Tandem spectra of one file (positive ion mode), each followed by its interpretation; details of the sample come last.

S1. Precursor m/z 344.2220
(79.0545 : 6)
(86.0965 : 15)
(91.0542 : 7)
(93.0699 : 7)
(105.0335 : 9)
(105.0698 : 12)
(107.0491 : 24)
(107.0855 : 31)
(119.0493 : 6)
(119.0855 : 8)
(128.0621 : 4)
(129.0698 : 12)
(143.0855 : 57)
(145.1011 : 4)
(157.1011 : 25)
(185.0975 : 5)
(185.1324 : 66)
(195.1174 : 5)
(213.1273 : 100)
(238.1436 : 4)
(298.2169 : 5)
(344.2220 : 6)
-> Ion formula C21H30NO3+; adduct and structure open. Confidence 0.93. Elutes at 3.5 min.
Annotated peaks: m/z 344.2220 precursor | m/z 298.2169 C20H28NO+ loss of CH2O2 | m/z 238.1436 C13H20NO3+ loss of C8H10 | m/z 213.1273 C15H17O+ loss of C6H13NO2 | m/z 195.1174 C15H15+ loss of C6H15NO3 | m/z 185.1324 C14H17+ loss of C7H13NO3 | m/z 157.1011 C12H13+ loss of C9H17NO3 | m/z 145.1011 C11H13+ loss of C10H17NO3 | m/z 143.0855 C11H11+ | m/z 129.0698 C10H9+ | m/z 119.0855 C9H11+ | m/z 119.0493 C8H7O+ | m/z 107.0855 C8H11+ | m/z 107.0491 C7H7O+ | m/z 105.0698 C8H9+ | m/z 105.0335 C7H5O+ | m/z 93.0699 C7H9+ | m/z 91.0542 C7H7+ | m/z 86.0965 C5H12N+ | m/z 79.0545 C6H7+

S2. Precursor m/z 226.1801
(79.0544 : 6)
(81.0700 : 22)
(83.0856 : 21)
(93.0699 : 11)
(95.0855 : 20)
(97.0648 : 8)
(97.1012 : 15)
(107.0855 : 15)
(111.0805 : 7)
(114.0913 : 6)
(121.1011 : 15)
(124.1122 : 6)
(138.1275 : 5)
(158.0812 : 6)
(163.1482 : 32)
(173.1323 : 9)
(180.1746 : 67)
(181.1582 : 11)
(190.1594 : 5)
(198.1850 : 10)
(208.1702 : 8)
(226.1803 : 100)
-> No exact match. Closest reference: Brassylic acid, O=C(O)CCCCCCCCCCCC(=O)O ([M+H-H2O]+ 227.1642), shifted by -0.9840 (+HN -O). That gives C13H24NO2+. Suggests O replaced by NH (such as acid to amide). The link is tentative. Elutes at 3.7 min.
Annotated peaks: m/z 226.1803 precursor | m/z 208.1702 C13H22NO+ loss of H2O | m/z 190.1594 C13H20N+ loss of 2 H2O | m/z 181.1582 C12H21O+ loss of CH3NO | m/z 180.1746 C12H22N+ loss of CH2O2 | m/z 173.1323 C13H17+ loss of 2 H2O + NH3 | m/z 163.1482 C12H19+ loss of CH5NO2 | m/z 138.1275 C9H16N+ loss of C4H8O2 | m/z 124.1122 C8H14N+ loss of C5H10O2 | m/z 121.1011 C9H13+ loss of C4H11NO2 | m/z 114.0913 C6H12NO+ loss of C7H12O | m/z 111.0805 C7H11O+ loss of C6H13NO | m/z 107.0855 C8H11+ loss of C5H13NO2 | m/z 97.1012 C7H13+ loss of C6H11NO2 | m/z 97.0648 C6H9O+ loss of C7H15NO | m/z 95.0855 C7H11+ loss of C6H13NO2 | m/z 93.0699 C7H9+ loss of C6H15NO2 | m/z 83.0856 C6H11+ loss of C7H13NO2 | m/z 81.0700 C6H9+ loss of C7H15NO2 | m/z 79.0544 C6H7+ loss of C7H17NO2

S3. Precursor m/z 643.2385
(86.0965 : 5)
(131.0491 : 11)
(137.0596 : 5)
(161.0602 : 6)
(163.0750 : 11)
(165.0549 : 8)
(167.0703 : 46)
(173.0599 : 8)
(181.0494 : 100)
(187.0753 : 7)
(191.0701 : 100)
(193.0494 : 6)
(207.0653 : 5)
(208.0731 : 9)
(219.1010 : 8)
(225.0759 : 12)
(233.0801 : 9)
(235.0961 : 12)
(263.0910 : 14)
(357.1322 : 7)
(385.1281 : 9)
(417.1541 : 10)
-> Level 2: HDPP-syringaresinol | C33H38O13 | [M+H]+ | COc1cc(C(=O)C(CO)Oc2c(OC)cc(C3OCC4C(c5cc(OC)c(O)c(OC)c5)OCC34)cc2OC)cc(OC)c1O. Elutes at 3.7 min.
Annotated peaks: m/z 417.1541 C22H25O8+ | m/z 385.1281 C21H21O7+ | m/z 357.1322 C20H21O6+ | m/z 263.0910 C14H15O5+ | m/z 235.0961 C13H15O4+ | m/z 233.0801 C13H13O4+ | m/z 225.0759 C11H13O5+ (*C(CO)C(=O)c1cc(OC)c(O)c(OC)c1) | m/z 219.1010 C13H15O3+ | m/z 207.0653 C11H11O4+ | m/z 191.0701 C11H11O3+ | m/z 187.0753 C12H11O2+ | m/z 181.0494 C9H9O4+ (*C(=O)c1cc(OC)c(O)c(OC)c1) | m/z 173.0599 C11H9O2+ | m/z 167.0703 C9H11O3+ | m/z 165.0549 C9H9O3+ | m/z 163.0750 C10H11O2+ | m/z 161.0602 C10H9O2+ | m/z 137.0596 C8H9O2+ | m/z 131.0491 C9H7O+

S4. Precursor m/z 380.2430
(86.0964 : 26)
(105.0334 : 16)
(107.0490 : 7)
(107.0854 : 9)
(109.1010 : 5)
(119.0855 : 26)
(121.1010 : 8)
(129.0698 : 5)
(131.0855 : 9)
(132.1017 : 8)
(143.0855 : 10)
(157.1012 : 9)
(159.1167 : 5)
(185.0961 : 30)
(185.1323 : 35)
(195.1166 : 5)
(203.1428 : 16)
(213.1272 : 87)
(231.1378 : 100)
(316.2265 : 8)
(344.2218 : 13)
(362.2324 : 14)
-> Likely formula C21H33NO5 ([M+H]+, ion C21H34NO5+). Confidence 0.95. Elutes at 3.4 min.
Annotated peaks: m/z 362.2324 C21H32NO4+ loss of H2O | m/z 344.2218 C21H30NO3+ loss of 2 H2O | m/z 316.2265 C20H30NO2+ loss of CH2O2 + H2O | m/z 231.1378 C15H19O2+ loss of C6H15NO3 | m/z 203.1428 C14H19O+ loss of C7H15NO4 | m/z 195.1166 C15H15+ loss of C6H19NO5 | m/z 185.1323 C14H17+ loss of C7H17NO5 | m/z 185.0961 C13H13O+ loss of C8H21NO4 | m/z 159.1167 C12H15+ | m/z 157.1012 C12H13+ | m/z 143.0855 C11H11+ | m/z 132.1017 C6H14NO2+ | m/z 131.0855 C10H11+ | m/z 129.0698 C10H9+ | m/z 121.1010 C9H13+ | m/z 119.0855 C9H11+ | m/z 109.1010 C8H13+ | m/z 107.0854 C8H11+ | m/z 107.0490 C7H7O+ | m/z 105.0334 C7H5O+ | m/z 86.0964 C5H12N+

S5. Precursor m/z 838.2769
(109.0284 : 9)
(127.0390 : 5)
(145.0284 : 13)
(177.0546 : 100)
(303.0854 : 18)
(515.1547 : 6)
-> [M+NH4]+ of C38H44O20: Smiglaside C (Not validated), COc1cc(C=CC(=O)OCC2OC(CO)(OC3OC(COC(C)=O)C(OC(C)=O)C(O)C3OC(C)=O)C(OC(=O)C=Cc3ccc(O)c(OC)c3)C2O)ccc1O, or an isomer much like it. Likely class: Carboxylic acids and derivatives. Confidence 0.99. Elutes at 3.7 min.
Candidates for C38H44O20 [M+NH4]+, with the chance of each: Smiglaside C (Not validated), COc1cc(C=CC(=O)OCC2OC(CO)(OC3OC(COC(C)=O)C(OC(C)=O)C(O)C3OC(C)=O)C(OC(=O)C=Cc3ccc(O)c(OC)c3)C2O)ccc1O, p=0.35 | COc1cc(C=CC(=O)OCC2OC(COC(C)=O)(OC3OC(COC(C)=O)C(O)C(O)C3O)C(OC(=O)C=Cc3ccc(O)c(OC)c3)C2OC(C)=O)ccc1O, p=0.03 | something else, p=0.62
Annotated peaks: m/z 515.1547 C26H27O11+ | m/z 303.0854 C16H15O6+ | m/z 177.0546 C10H9O3+ | m/z 145.0284 C9H5O2+ | m/z 127.0390 C6H7O3+ | m/z 109.0284 C6H5O2+

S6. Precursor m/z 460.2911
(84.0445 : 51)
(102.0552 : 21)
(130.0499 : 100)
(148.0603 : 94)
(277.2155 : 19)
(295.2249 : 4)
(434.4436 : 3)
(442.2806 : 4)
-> Likely formula C23H41NO8 ([M+H]+, ion C23H42NO8+). Confidence 0.93. Elutes at 3.4 min.
Annotated peaks: m/z 442.2806 C23H40NO7+ loss of H2O | m/z 277.2155 C18H29O2+ loss of C5H13NO6 | m/z 148.0603 C5H10NO4+ | m/z 130.0499 C5H8NO3+ | m/z 102.0552 C4H8NO2+ | m/z 84.0445 C4H6NO+

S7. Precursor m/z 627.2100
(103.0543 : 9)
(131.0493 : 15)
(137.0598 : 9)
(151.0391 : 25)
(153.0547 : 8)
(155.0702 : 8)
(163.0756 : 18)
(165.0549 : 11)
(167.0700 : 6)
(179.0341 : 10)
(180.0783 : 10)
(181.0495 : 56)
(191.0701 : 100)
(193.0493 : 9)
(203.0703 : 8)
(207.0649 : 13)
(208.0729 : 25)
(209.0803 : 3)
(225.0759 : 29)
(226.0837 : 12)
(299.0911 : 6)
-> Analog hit: HDPP-syringaresinol | COc1cc(C(=O)C(CO)Oc2c(OC)cc(C3OCC4C(c5cc(OC)c(O)c(OC)c5)OCC34)cc2OC)cc(OC)c1O | [M+H]+ | delta -16.0313 | -CH4. So [M+H]+ of C32H34O13. The link is tentative. Elutes at 3.7 min.
Annotated peaks: m/z 226.0837 C11H14O5+• | m/z 225.0759 C11H13O5+ | m/z 209.0803 C11H13O4+ | m/z 208.0729 C11H12O4+• | m/z 207.0649 C11H11O4+ | m/z 203.0703 C12H11O3+ | m/z 193.0493 C10H9O4+ | m/z 191.0701 C11H11O3+ | m/z 181.0495 C9H9O4+ | m/z 180.0783 C10H12O3+• | m/z 179.0341 C9H7O4+ | m/z 167.0700 C9H11O3+ | m/z 165.0549 C9H9O3+ | m/z 163.0756 C10H11O2+ | m/z 155.0702 C8H11O3+ | m/z 153.0547 C8H9O3+ | m/z 151.0391 C8H7O3+ | m/z 137.0598 C8H9O2+ | m/z 131.0493 C9H7O+ | m/z 103.0543 C8H7+

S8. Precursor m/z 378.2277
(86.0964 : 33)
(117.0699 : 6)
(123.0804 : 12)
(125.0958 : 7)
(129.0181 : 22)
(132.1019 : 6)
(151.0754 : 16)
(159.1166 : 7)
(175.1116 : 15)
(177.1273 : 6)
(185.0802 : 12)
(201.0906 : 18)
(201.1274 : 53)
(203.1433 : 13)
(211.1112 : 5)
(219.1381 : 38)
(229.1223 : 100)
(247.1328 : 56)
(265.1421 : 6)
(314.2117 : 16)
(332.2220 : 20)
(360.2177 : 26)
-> Ion formula C21H32NO5+; adduct and structure open. Confidence 1.00. Elutes at 3.6 min.
Annotated peaks: m/z 360.2177 C21H30NO4+ loss of H2O | m/z 332.2220 C20H30NO3+ loss of CH2O2 | m/z 314.2117 C20H28NO2+ loss of CH2O2 + H2O | m/z 265.1421 C15H21O4+ loss of C6H11NO | m/z 247.1328 C15H19O3+ loss of C6H13NO2 | m/z 229.1223 C15H17O2+ loss of C6H15NO3 | m/z 219.1381 C14H19O2+ loss of C7H13NO3 | m/z 203.1433 C14H19O+ loss of C7H13NO4 | m/z 201.1274 C14H17O+ loss of C7H15NO4 | m/z 201.0906 C13H13O2+ loss of C8H19NO3 | m/z 185.0802 C9H13O4+ loss of C12H19NO | m/z 177.1273 C12H17O+ | m/z 175.1116 C12H15O+ | m/z 159.1166 C12H15+ | m/z 151.0754 C9H11O2+ | m/z 132.1019 C6H14NO2+ | m/z 129.0181 C5H5O4+ | m/z 125.0958 C8H13O+ | m/z 123.0804 C8H11O+ | m/z 117.0699 C9H9+ | m/z 86.0964 C5H12N+

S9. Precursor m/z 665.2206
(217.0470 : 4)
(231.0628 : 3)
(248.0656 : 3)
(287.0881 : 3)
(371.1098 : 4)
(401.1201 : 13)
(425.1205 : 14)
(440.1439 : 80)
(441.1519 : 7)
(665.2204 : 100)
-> Likely formula C33H38O13 ([M+Na]+, ion C33H38NaO13+). Confidence 0.99. Elutes at 3.7 min.
Candidates for C33H38O13 [M+Na]+, with the chance of each: HDPP-syringaresinol, COc1cc(C(=O)C(CO)Oc2c(OC)cc(C3OCC4C(c5cc(OC)c(O)c(OC)c5)OCC34)cc2OC)cc(OC)c1O (in silico), p=0.23 | something else, p=0.77
Annotated peaks: m/z 665.2204 precursor | m/z 401.1201 C19H22NaO8+ | m/z 371.1098 C18H20NaO7+ | m/z 217.0470 C10H10NaO4+

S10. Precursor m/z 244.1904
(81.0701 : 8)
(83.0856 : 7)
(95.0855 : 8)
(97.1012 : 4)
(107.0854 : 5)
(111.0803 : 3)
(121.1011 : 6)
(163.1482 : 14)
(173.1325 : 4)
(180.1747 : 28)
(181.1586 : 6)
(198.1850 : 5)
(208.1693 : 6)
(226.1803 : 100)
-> Likely formula C13H25NO3 ([M+H]+, ion C13H26NO3+). Confidence 0.99. Elutes at 3.7 min.
Candidates for C13H25NO3 [M+H]+, with the chance of each: 13-amino-13-oxotridecanoic acid, NC(=O)CCCCCCCCCCCC(=O)O (in silico), p=0.21 | something else, p=0.79
Annotated peaks: m/z 226.1803 C13H24NO2+ loss of H2O | m/z 208.1693 C13H22NO+ loss of 2 H2O | m/z 198.1850 C12H24NO+ loss of CH2O2 | m/z 181.1586 C12H21O+ loss of CH5NO2 | m/z 180.1747 C12H22N+ loss of CH2O2 + H2O | m/z 173.1325 C13H17+ loss of H9NO3 | m/z 163.1482 C12H19+ loss of CH7NO3 | m/z 121.1011 C9H13+ loss of C4H13NO3 | m/z 107.0854 C8H11+ loss of C5H15NO3 | m/z 97.1012 C7H13+ loss of C6H13NO3 | m/z 95.0855 C7H11+ loss of C6H15NO3 | m/z 83.0856 C6H11+ loss of C7H15NO3 | m/z 81.0701 C6H9+ loss of C7H17NO3

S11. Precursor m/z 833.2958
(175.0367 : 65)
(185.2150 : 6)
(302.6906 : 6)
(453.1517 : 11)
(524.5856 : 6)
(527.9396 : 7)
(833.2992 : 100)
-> Not annotated. Elutes at 3.6 min.

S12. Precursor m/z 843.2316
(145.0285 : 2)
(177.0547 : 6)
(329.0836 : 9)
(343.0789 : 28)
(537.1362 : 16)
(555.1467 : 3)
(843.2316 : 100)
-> [M+Na]+ of C38H44O20: Smiglaside C (Not validated), COc1cc(C=CC(=O)OCC2OC(CO)(OC3OC(COC(C)=O)C(OC(C)=O)C(O)C3OC(C)=O)C(OC(=O)C=Cc3ccc(O)c(OC)c3)C2O)ccc1O, or an isomer much like it. Likely class: Carboxylic acids and derivatives. Confidence 0.94. Elutes at 3.7 min.
Candidates for C38H44O20 [M+Na]+, with the chance of each: Smiglaside C (Not validated), COc1cc(C=CC(=O)OCC2OC(CO)(OC3OC(COC(C)=O)C(OC(C)=O)C(O)C3OC(C)=O)C(OC(=O)C=Cc3ccc(O)c(OC)c3)C2O)ccc1O, p=0.42 | COc1cc(C=CC(=O)OCC2OC(COC(C)=O)(OC3OC(COC(C)=O)C(O)C(O)C3OC(C)=O)C(OC(=O)C=Cc3ccc(O)c(OC)c3)C2O)ccc1O, p=0.04 | something else, p=0.54
Annotated peaks: m/z 843.2316 precursor | m/z 329.0836 C12H18NaO9+ | m/z 177.0547 C10H9O3+ | m/z 145.0285 C9H5O2+

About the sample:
Organism: Zea mays
MS platform: Q-Exactive
Preparation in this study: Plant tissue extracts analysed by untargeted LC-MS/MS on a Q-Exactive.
Treatment: uninoculated control
Time: time point T1
Material: seed
Dataset: Corn Time Laps II
Accession: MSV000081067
